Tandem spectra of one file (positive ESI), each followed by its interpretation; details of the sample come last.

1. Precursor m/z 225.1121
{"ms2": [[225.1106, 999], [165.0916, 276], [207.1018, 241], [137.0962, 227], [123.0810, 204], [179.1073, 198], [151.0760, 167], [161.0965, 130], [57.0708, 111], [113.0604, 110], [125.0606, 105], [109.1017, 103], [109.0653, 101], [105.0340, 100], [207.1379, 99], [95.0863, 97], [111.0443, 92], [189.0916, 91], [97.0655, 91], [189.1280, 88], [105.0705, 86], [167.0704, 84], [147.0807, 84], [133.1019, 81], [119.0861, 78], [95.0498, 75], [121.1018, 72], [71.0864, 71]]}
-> Unassigned. tR 9.8 min.

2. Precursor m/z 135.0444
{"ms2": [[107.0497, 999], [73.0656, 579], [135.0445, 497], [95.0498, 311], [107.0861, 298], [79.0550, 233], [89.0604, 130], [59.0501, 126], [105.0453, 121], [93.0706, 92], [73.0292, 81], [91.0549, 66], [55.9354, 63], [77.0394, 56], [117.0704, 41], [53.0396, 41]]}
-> The ion is C8H7O2+. tR 9.8 min.

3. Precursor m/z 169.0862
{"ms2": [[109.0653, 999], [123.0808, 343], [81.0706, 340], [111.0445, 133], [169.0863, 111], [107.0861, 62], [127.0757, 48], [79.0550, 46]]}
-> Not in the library, but it fragments like 4-hydroxy-3-methylbenzoic acid (Cc1cc(C(=O)O)ccc1O) offset by +16.0313 = +CH4. Ion C9H13O3+, neutral C9H12O3. The link is tentative. tR 9.8 min.

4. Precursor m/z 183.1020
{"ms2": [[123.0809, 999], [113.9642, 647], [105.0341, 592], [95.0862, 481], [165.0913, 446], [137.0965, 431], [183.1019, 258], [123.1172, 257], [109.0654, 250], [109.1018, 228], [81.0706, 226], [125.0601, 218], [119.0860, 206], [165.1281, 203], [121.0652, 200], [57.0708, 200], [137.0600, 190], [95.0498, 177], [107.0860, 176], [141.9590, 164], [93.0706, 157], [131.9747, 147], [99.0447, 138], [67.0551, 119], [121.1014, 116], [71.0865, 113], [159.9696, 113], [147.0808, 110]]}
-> Likely formula C10H14O3 ([M+H]+, ion C10H15O3+). tR 9.8 min.

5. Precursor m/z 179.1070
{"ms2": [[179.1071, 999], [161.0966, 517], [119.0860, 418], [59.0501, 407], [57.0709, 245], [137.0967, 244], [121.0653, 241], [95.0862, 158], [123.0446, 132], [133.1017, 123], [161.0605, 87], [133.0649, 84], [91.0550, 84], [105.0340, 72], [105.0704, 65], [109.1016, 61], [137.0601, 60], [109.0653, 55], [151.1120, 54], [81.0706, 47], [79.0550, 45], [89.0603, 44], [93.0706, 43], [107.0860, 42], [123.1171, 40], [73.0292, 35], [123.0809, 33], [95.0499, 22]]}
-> The ion is C11H15O2+. Possibly an in-source product of scan 1. tR 9.8 min.

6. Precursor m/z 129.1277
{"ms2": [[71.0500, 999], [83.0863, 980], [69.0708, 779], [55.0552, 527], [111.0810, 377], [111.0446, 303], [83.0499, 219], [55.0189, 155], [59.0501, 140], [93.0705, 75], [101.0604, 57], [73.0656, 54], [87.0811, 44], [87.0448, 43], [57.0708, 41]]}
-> Likely formula C8H16O ([M+H]+, ion C8H17O+). tR 9.8 min.
Structure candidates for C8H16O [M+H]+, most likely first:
- 1-Octen-3-ol, C=CC(O)CCCCC, p=11%
- 3,4-dimethylhexanal, CCC(C)C(C)CC=O, p=3%
- other, p=86%

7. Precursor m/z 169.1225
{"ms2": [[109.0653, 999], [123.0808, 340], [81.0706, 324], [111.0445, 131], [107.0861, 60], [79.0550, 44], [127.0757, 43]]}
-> The ion is C10H17O2+. tR 9.8 min.

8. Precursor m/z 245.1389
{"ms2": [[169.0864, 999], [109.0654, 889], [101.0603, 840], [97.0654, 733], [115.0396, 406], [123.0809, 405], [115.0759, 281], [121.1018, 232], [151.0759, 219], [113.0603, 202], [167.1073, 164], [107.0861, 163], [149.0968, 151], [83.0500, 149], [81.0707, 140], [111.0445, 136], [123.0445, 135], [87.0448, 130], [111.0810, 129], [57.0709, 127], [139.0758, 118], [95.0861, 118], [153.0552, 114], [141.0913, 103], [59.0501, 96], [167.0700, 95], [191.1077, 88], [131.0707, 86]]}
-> The ion is C12H21O5+. This ion alone may not settle the call. tR 9.8 min.

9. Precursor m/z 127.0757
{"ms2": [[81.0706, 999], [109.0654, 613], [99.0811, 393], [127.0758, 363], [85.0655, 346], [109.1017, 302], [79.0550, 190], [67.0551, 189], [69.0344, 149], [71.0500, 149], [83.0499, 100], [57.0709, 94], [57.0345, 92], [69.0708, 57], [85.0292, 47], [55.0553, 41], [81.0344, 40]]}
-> The ion is C7H11O2+. tR 9.8 min.

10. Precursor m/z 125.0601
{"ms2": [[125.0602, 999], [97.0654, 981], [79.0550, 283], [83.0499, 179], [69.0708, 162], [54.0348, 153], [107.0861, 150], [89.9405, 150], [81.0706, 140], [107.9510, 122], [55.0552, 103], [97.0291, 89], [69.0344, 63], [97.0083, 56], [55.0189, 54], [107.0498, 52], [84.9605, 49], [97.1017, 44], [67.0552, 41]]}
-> The ion is C7H9O2+. tR 9.8 min.

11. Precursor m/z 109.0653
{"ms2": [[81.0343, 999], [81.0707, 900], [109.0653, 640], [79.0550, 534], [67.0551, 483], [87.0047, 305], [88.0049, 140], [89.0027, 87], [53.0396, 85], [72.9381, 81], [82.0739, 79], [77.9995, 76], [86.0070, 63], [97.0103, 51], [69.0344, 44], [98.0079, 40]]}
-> The ion is C7H9O+. Possibly an in-source product of scan 7. tR 9.8 min.

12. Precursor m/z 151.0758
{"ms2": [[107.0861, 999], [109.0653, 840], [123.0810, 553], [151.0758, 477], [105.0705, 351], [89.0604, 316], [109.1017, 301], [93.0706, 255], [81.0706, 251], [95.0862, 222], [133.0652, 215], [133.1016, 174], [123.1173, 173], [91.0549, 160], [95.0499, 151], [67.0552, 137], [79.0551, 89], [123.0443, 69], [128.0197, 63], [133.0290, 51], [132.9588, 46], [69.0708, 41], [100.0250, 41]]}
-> The ion is C9H11O2+. tR 9.8 min.

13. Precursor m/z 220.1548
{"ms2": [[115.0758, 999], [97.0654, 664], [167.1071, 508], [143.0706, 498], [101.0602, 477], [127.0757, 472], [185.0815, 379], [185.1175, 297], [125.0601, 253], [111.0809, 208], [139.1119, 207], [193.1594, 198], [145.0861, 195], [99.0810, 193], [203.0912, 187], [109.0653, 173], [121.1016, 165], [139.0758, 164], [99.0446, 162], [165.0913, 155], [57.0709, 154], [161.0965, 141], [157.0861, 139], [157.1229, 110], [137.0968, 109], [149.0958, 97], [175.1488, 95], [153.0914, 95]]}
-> Likely formula C10H18O4 ([M+NH4]+, ion C10H22NO4+). tR 9.8 min.

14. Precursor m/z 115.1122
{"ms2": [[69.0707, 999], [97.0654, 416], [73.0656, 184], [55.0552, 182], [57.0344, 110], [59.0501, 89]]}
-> Likely formula C7H14O ([M+H]+, ion C7H15O+). tR 9.8 min.

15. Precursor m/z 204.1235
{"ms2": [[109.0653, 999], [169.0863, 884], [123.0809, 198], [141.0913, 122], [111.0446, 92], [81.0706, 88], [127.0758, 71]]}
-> The ion is C9H18NO4+. tR 9.8 min.

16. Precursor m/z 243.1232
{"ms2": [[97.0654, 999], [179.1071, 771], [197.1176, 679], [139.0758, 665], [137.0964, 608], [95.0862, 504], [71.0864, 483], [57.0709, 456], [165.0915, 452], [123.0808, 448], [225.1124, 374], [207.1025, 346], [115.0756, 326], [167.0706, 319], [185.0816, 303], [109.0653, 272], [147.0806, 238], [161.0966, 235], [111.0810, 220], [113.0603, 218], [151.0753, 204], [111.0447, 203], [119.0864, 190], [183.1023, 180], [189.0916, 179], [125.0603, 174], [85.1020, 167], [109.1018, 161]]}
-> The ion is C12H19O5+. tR 9.8 min.

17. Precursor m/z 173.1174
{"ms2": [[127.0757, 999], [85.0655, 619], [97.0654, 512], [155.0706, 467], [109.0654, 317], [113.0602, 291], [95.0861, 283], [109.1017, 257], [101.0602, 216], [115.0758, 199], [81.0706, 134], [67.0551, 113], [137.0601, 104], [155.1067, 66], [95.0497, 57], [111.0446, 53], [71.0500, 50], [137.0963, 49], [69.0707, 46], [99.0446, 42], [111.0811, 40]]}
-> The ion is C9H17O3+. tR 9.9 min.

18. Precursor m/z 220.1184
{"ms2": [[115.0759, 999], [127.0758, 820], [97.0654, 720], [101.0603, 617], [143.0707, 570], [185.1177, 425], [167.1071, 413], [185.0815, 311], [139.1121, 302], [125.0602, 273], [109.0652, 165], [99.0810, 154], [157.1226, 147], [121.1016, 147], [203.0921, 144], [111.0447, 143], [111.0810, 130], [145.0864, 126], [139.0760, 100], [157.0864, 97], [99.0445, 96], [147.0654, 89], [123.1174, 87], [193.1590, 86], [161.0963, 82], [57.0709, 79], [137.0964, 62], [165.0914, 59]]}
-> Likely formula C9H14O5 ([M+NH4]+, ion C9H18NO5+). tR 9.9 min.

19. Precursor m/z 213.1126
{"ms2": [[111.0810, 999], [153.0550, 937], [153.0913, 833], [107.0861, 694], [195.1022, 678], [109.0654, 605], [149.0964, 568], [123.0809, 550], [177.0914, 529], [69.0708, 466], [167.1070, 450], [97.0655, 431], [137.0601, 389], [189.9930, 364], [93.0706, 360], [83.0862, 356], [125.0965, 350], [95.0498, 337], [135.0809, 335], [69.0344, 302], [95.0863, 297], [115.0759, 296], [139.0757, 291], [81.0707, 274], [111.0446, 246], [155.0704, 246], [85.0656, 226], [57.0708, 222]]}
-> Likely formula C11H16O4 ([M+H]+, ion C11H17O4+). tR 9.9 min.

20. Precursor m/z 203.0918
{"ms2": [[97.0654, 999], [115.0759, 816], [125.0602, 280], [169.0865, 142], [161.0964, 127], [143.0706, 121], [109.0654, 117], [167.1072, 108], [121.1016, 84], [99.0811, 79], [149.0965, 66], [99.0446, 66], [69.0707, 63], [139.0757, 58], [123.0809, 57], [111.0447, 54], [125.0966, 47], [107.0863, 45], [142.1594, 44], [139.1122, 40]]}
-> The ion is C9H15O5+. This ion alone may not settle the call. tR 9.9 min.

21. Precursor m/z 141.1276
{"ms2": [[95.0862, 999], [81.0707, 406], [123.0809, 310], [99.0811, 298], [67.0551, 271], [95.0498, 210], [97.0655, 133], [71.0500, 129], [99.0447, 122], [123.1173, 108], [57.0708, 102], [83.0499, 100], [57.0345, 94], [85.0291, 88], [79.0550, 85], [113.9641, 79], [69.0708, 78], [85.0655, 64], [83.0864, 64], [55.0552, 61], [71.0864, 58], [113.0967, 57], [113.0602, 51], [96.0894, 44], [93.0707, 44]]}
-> Likely formula C9H16O ([M+H]+, ion C9H17O+). tR 9.9 min.

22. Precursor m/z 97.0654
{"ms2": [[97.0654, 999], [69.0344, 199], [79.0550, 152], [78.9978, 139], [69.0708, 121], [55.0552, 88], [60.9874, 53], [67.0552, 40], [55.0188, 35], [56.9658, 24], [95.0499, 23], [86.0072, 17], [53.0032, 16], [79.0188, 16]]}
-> The ion is C6H9O+. May be an in-source fragment. tR 9.9 min.

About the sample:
Source given for the study: C57BL/6
Instrument: Q-Exactive
Preparation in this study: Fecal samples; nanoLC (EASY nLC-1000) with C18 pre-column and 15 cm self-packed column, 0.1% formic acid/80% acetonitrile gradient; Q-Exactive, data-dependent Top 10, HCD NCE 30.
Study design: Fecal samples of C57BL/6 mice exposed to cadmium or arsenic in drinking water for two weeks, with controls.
Method: nanoLC Q-Exactive positive DDA
Data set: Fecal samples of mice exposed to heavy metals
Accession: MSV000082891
